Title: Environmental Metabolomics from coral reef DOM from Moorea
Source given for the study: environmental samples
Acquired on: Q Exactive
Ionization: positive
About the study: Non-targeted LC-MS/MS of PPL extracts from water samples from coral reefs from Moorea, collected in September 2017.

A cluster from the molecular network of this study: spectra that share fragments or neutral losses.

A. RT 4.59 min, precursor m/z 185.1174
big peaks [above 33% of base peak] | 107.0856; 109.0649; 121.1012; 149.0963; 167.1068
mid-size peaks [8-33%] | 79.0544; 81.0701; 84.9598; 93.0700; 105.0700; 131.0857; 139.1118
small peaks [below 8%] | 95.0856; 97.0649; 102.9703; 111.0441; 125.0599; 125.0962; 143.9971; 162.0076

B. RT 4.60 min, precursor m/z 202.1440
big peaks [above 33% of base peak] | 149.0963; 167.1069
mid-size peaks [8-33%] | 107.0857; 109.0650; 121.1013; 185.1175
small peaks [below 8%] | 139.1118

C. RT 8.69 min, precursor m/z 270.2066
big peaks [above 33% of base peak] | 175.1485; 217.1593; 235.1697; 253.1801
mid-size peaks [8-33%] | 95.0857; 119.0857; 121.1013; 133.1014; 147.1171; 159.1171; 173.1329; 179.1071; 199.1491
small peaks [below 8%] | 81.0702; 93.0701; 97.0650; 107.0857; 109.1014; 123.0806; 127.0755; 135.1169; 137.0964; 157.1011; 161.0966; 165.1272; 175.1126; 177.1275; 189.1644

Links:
C vs B: delta m/z 68.0626, +C5H8
B vs A: delta m/z 17.0267, +H3N

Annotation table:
C: Main product ions: 235.1697 C15H23O2+, 217.1593 C15H21O+, 175.1485 C13H19+, 133.1014 C10H13+, 121.1013 C9H13+, 119.0857 C9H11+. Tentative: 7-methylidene-10-oxo-4-propan-2-ylundec-5-enoic acid (C15H24O3, [M+NH4]+), C=C(C=CC(CCC(=O)O)C(C)C)CCC(C)=O, or a close isomer.
B: Likely formula C10H16O3 ([M+NH4]+, ion C10H20NO3+). Likely class: Lactones.
A: Main product ions: 149.0963 C10H13O+, 107.0856 C8H11+. Likely formula C10H16O3 ([M+H]+, ion C10H17O3+). Estimated probability 0.94.
